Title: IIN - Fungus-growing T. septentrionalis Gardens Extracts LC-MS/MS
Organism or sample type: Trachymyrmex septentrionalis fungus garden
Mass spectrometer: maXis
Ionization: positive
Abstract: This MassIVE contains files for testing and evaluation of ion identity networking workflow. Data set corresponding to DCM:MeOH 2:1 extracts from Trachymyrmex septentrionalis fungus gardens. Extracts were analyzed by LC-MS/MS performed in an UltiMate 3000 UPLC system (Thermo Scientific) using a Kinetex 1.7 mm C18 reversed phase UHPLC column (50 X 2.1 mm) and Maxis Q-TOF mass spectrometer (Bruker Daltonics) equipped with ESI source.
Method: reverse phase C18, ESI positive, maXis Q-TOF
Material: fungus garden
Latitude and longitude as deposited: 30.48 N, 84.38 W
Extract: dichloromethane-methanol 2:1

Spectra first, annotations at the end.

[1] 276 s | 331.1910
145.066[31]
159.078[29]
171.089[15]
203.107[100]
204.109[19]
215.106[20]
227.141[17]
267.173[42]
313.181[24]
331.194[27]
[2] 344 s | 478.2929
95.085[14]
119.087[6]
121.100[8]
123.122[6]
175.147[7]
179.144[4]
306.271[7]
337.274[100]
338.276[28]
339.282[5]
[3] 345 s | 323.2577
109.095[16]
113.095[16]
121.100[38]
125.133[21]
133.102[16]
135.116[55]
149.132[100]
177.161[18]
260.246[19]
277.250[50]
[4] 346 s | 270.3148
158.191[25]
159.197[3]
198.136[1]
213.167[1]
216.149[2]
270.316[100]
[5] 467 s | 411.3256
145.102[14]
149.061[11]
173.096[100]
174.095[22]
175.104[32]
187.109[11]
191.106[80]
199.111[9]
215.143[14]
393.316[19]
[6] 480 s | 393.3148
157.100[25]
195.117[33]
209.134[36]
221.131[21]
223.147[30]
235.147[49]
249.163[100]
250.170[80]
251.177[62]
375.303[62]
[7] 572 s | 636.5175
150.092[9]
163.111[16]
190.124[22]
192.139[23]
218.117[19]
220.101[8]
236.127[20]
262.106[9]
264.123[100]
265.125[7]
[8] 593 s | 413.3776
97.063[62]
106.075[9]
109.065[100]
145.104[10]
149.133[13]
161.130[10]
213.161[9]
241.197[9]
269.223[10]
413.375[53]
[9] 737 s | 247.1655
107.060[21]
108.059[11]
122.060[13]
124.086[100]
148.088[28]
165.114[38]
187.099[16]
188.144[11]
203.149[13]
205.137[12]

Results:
1 (331.1910): C20H27O4+; most likely C20H26O4 as [M+H]+. No structure assigned.
Peak assignments: 313.181 C20H25O3+ loss of H2O; 267.173 C19H23O+ loss of CH2O2 + H2O; 215.106 C14H15O2+; 203.107 C13H15O2+; 145.066 C10H9O+
Ranked candidates for C20H26O4 [M+H]+: 15-Hydroxy-7-oxodehydroabietic acid, CC(C)(O)c1ccc2c(c1)C(=O)CC1C(C)(C(=O)O)CCCC21C 0.43; none of these 0.57
2 (478.2929): Level 3: LPE 18:2 | C23H44NO7P | [M+H]+.
Peak assignments: 337.274 C21H37O3+; 179.144 C12H19O+; 175.147 C13H19+; 121.100 C9H13+; 95.085 C7H11+
3 (323.2577): Ion formula C20H35O3+; adduct and structure open.
Peak assignments: 149.132 C11H17+; 135.116 C10H15+; 133.102 C10H13+; 125.133 C9H17+; 121.100 C9H13+; 113.095 C7H13O+
4 (270.3148): Ion formula C18H40N+; adduct and structure open.
Peak assignments: 270.316 C18H40N+ (precursor); 158.191 C10H24N+
5 (411.3256): Ion formula C28H43O2+; adduct and structure open.
Peak assignments: 393.316 C28H41O+ loss of H2O; 215.143 C15H19O+; 199.111 C14H15O+; 191.106 C12H15O2+; 173.096 C12H13O+; 149.061 C9H9O2+; 145.102 C11H13+
Ranked candidates: Ergosterol peroxide, CC(C)C(C)C=CC(C)C1CCC2C1(C)CCC1C23C=CC2(CC(O)CCC12C)OO3 as [M+H-H2O]+ 0.30; (6alpha,22E)-6-Hydroxy-4,7,22-ergostatrien-3-one, CC(C)C(C)C=CC(C)C1CCC2C3=CC(O)C4=CC(=O)CCC4(C)C3CCC21C as [M+H]+ 0.07; cyathisterone, CC(C)C(C)C=CC(C)C1CCC2C3=CC(=O)C4CC(=O)CCC4(C)C3CCC21C as [M+H]+ 0.05; none of these 0.58
6 (393.3148): Ion formula probably C28H41O+.
Peak assignments: 375.303 C28H39+ loss of H2O; 251.177 C19H23+; 249.163 C19H21+; 235.147 C18H19+; 223.147 C17H19+; 221.131 C17H17+; 195.117 C15H15+; 157.100 C12H13+
7 (636.5175): Unassigned.
8 (413.3776): Ion formula C29H49O+; adduct and structure open. Class: Steroids and steroid derivatives.
Peak assignments: 413.375 C29H49O+ (precursor); 241.197 C18H25+; 149.133 C11H17+; 109.065 C7H9O+
Ranked candidates for C29H48O [M+H]+: CCC1CC2=CC(=O)CCC2(C)C2CCC3(C)C(C(C)CCCC(C)C)CCC3C12 0.10; CC(C)CCCC(C)C1CCC2C3C(CCC12C)C1(C)CCC(=O)C=C1CC3(C)C 0.07; none of these 0.83
9 (247.1655): Ion formula C12H19N6+; adduct and structure open.
Peak assignments: 187.099 C10H11N4+ loss of C2H8N2; 165.114 C8H13N4+ loss of C4H6N2; 148.088 C8H10N3+ loss of C4H9N3; 124.086 C6H10N3+; 107.060 C6H7N2+
